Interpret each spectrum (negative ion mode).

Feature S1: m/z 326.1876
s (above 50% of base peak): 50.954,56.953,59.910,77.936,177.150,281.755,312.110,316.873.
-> No annotation.

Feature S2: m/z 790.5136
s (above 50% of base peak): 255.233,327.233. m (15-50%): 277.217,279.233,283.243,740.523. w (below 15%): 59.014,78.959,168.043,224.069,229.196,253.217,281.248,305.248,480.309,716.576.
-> No confident match or formula.

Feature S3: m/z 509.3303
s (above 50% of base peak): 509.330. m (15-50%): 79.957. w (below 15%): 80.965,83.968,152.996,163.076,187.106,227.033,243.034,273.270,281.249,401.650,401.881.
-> C29H49O5S-; most likely C29H50O5S as [M-H]-. No structure assigned. Class: Prenol lipids.
Peak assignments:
  m/z 509.330 C29H49O5S- (precursor)
  m/z 281.249 C18H33O2-
  m/z 243.034 C10H11O5S-
  m/z 163.076 C10H11O2-
  m/z 80.965 HO3S-
Structure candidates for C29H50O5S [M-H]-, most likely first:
  Cc1c(C)c2c(c(C)c1OS(=O)(=O)O)CCC(C)(CCCC(C)CCCC(C)CCCC(C)C)O2 (in silico), p=0.18
  CCCC(CS(=O)(=O)O)Oc1c(C)c(C)c2c(c1C)CCC(C)(CCCC(C)CCCC(C)C)O2, p=0.05
  something else, p=0.77

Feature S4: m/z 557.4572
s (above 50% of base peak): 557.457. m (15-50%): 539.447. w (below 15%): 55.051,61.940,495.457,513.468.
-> C36H61O4-; most likely C36H62O4 as [M-H]-. No structure assigned. Class: Fatty Acyls.
Peak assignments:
  m/z 557.457 C36H61O4- (precursor)
  m/z 539.447 C36H59O3-
  m/z 513.468 C35H61O2-
  m/z 495.457 C35H59O-

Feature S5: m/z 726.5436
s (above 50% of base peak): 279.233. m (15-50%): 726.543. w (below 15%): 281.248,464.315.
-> C41H77NO7P-; most likely C41H78NO7P as [M-H]-. No structure assigned. Class: Glycerophospholipids.
Peak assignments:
  m/z 726.543 C41H77NO7P- (precursor)
  m/z 464.315 C23H47NO6P-
  m/z 281.248 C18H33O2-
  m/z 279.233 C18H31O2-

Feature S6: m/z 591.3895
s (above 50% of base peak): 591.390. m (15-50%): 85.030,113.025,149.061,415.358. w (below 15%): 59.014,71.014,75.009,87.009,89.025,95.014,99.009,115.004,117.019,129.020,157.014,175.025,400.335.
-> The ion is C34H55O8-. Class: Prenol lipids.
Peak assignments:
  m/z 591.390 C34H55O8- (precursor)
  m/z 415.358 C28H47O2-
  m/z 400.335 C27H44O2-•
  m/z 175.025 C6H7O6-
  m/z 157.014 C6H5O5-
  m/z 149.061 C9H9O2-
  m/z 129.020 C5H5O4-
  m/z 117.019 C4H5O4-
  m/z 115.004 C4H3O4-
  m/z 113.025 C5H5O3-
  m/z 99.009 C4H3O3-
  m/z 95.014 C5H3O2-
  m/z 89.025 C3H5O3-
  m/z 87.009 C3H3O3-
  m/z 85.030 C4H5O2-
  m/z 75.009 C2H3O3-
  m/z 71.014 C3H3O2-
  m/z 59.014 C2H3O2-

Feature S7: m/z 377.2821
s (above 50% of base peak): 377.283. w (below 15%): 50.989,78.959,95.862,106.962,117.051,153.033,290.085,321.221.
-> C20H42O4P-; most likely C20H43O4P as [M-H]-. No structure assigned.
Peak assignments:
  m/z 377.283 C20H42O4P- (precursor)
  m/z 321.221 C16H34O4P-
  m/z 153.033 C4H10O4P-
  m/z 78.959 O3P-
Structure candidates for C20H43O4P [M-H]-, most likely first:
  hexadecyl 2-methylpropyl hydrogen phosphate, CCCCCCCCCCCCCCCCOP(=O)(O)OCC(C)C, p=0.20
  butyl hexadecyl hydrogen phosphate, CCCCCCCCCCCCCCCCOP(=O)(O)OCCCC, p=0.18
  butan-2-yl hexadecyl hydrogen phosphate, CCCCCCCCCCCCCCCCOP(=O)(O)OC(C)CC, p=0.17
  tert-butyl hexadecyl hydrogen phosphate, CCCCCCCCCCCCCCCCOP(=O)(O)OC(C)(C)C, p=0.09
  icosyl dihydrogen phosphate, CCCCCCCCCCCCCCCCCCCCOP(=O)(O)O, p=0.05
  something else, p=0.31

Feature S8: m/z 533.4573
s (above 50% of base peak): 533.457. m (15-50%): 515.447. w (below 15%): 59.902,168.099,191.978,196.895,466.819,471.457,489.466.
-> The ion is C34H61O4-.
Peak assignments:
  m/z 533.457 C34H61O4- (precursor)
  m/z 515.447 C34H59O3-
  m/z 471.457 C33H59O-

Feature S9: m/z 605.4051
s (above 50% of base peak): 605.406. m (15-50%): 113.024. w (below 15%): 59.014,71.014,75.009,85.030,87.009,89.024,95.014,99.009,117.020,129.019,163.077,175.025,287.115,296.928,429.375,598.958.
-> The ion is C35H57O8-.
Peak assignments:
  m/z 605.406 C35H57O8- (precursor)
  m/z 429.375 C29H49O2-
  m/z 175.025 C6H7O6-
  m/z 163.077 C10H11O2-
  m/z 129.019 C5H5O4-
  m/z 117.020 C4H5O4-
  m/z 113.024 C5H5O3-
  m/z 99.009 C4H3O3-
  m/z 95.014 C5H3O2-
  m/z 89.024 C3H5O3-
  m/z 87.009 C3H3O3-
  m/z 85.030 C4H5O2-
  m/z 75.009 C2H3O3-
  m/z 71.014 C3H3O2-
  m/z 59.014 C2H3O2-

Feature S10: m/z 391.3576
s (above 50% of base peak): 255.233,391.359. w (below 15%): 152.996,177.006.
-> C26H47O2-; most likely C26H48O2 as [M-H]-. No structure assigned.
Peak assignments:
  m/z 391.359 C26H47O2- (precursor)
  m/z 255.233 C16H31O2-
Structure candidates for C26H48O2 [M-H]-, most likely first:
  geranyl hexadecanoate, CCCCCCCCCCCCCCCC(=O)OCC=C(C)CCC=C(C)C, p=0.07
  2-[(2E)-3,7-dimethylocta-2,6-dienyl]hexadecanoic acid, CCCCCCCCCCCCCCC(CC=C(C)CCC=C(C)C)C(=O)O, p=0.04
  something else, p=0.89

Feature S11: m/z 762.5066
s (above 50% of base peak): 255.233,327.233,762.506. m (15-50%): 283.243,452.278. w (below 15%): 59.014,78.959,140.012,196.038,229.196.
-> PE 16:0_22:6, C43H74NO8P, [M-H]-; phosphatidylethanolamine by its class-specific fragments.
Peak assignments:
  m/z 762.506 C43H73NO8P- (precursor)
  m/z 452.278 C21H43NO7P-
  m/z 327.233 C22H31O2-
  m/z 283.243 C21H31-
  m/z 255.233 C16H31O2-
  m/z 229.196 C17H25-
  m/z 196.038 C5H11NO5P-
  m/z 140.012 C2H7NO4P-

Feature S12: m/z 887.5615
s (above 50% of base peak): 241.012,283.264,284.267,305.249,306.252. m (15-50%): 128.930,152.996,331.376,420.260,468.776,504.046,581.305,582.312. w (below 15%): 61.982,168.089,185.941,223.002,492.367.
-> PI 18:0_20:3, C47H85O13P, [M-H]-; phosphatidylinositol by its class-specific fragments. Double-bond positions are not determined.
Peak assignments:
  m/z 305.249 C20H33O2-
  m/z 283.264 C18H35O2-
  m/z 241.012 C6H10O8P-
  m/z 223.002 C6H8O7P-
  m/z 152.996 C3H6O5P-

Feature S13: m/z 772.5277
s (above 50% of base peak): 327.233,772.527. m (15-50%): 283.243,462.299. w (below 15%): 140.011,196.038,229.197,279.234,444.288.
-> C45H75NO7P-; most likely C45H76NO7P as [M-H]-. No structure assigned. Class: Glycerophospholipids.
Peak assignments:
  m/z 772.527 C45H75NO7P- (precursor)
  m/z 462.299 C23H45NO6P-
  m/z 444.288 C23H43NO5P-
  m/z 327.233 C22H31O2-
  m/z 283.243 C21H31-
  m/z 279.234 C18H31O2-
  m/z 229.197 C17H25-

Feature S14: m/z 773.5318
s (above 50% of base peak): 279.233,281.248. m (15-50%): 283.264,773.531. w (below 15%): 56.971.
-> C42H78O10P-; most likely C42H79O10P as [M-H]-. No structure assigned. Class: Glycerophospholipids.
Peak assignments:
  m/z 773.531 C42H78O10P- (precursor)
  m/z 283.264 C18H35O2-
  m/z 281.248 C18H33O2-
  m/z 279.233 C18H31O2-

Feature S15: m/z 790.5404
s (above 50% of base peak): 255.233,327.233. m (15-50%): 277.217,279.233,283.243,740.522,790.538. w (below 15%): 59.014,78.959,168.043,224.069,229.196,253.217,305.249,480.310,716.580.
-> The ion is C45H77NO8P-. Class: Glycerophospholipids.
Peak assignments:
  m/z 790.538 C45H77NO8P- (precursor)
  m/z 740.522 C41H75NO8P-
  m/z 480.310 C23H47NO7P-
  m/z 327.233 C22H31O2-
  m/z 283.243 C21H31-
  m/z 279.233 C18H31O2-
  m/z 277.217 C18H29O2-
  m/z 255.233 C16H31O2-
  m/z 253.217 C16H29O2-
  m/z 229.196 C17H25-
  m/z 224.069 C7H15NO5P-
  m/z 168.043 C4H11NO4P-
  m/z 78.959 O3P-

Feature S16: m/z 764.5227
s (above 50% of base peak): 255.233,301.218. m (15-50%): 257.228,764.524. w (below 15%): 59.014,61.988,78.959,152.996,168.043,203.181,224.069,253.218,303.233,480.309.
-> The ion is C43H75NO8P-. Class: Glycerophospholipids.
Peak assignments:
  m/z 764.524 C43H75NO8P- (precursor)
  m/z 480.309 C23H47NO7P-
  m/z 303.233 C20H31O2-
  m/z 301.218 C20H29O2-
  m/z 257.228 C19H29-
  m/z 255.233 C16H31O2-
  m/z 253.218 C16H29O2-
  m/z 224.069 C7H15NO5P-
  m/z 203.181 C15H23-
  m/z 168.043 C4H11NO4P-
  m/z 78.959 O3P-
  m/z 59.014 C2H3O2-

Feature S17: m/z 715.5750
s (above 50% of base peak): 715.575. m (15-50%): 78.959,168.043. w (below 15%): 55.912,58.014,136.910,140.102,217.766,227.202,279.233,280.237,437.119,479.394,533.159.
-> C40H80N2O6P-; most likely C40H81N2O6P as [M-H]-. No structure assigned.
Peak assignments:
  m/z 715.575 C40H80N2O6P- (precursor)
  m/z 279.233 C18H31O2-
  m/z 227.202 C14H27O2-
  m/z 168.043 C4H11NO4P-
  m/z 78.959 O3P-

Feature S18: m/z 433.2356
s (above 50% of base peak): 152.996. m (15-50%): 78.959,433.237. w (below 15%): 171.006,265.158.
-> C21H38O7P-; most likely C21H39O7P as [M-H]-. No structure assigned. Class: Glycerophospholipids.
Peak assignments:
  m/z 433.237 C21H38O7P- (precursor)
  m/z 265.158 C12H26O4P-
  m/z 171.006 C3H8O6P-
  m/z 152.996 C3H6O5P-
  m/z 78.959 O3P-

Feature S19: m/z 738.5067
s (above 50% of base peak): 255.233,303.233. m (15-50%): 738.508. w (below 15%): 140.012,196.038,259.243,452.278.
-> PE 16:0_20:4, C41H74NO8P, [M-H]-; phosphatidylethanolamine by its class-specific fragments.
Peak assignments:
  m/z 738.508 C41H73NO8P- (precursor)
  m/z 452.278 C21H43NO7P-
  m/z 303.233 C20H31O2-
  m/z 259.243 C19H31-
  m/z 255.233 C16H31O2-
  m/z 196.038 C5H11NO5P-
  m/z 140.012 C2H7NO4P-

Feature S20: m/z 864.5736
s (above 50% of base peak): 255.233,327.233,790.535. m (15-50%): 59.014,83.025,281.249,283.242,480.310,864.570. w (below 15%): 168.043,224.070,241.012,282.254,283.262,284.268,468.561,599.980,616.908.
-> phosphatidylcholine; PC 16:0_22:6; C46H80NO8P; [M+CH3COO]-.
Peak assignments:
  m/z 864.570 C48H83NO10P- (precursor)
  m/z 480.310 C23H47NO7P-
  m/z 327.233 C22H31O2-
  m/z 283.242 C21H31-
  m/z 281.249 C18H33O2-
  m/z 255.233 C16H31O2-
  m/z 241.012 C6H10O8P-
  m/z 224.070 C7H15NO5P-
  m/z 168.043 C4H11NO4P-
  m/z 59.014 C2H3O2-
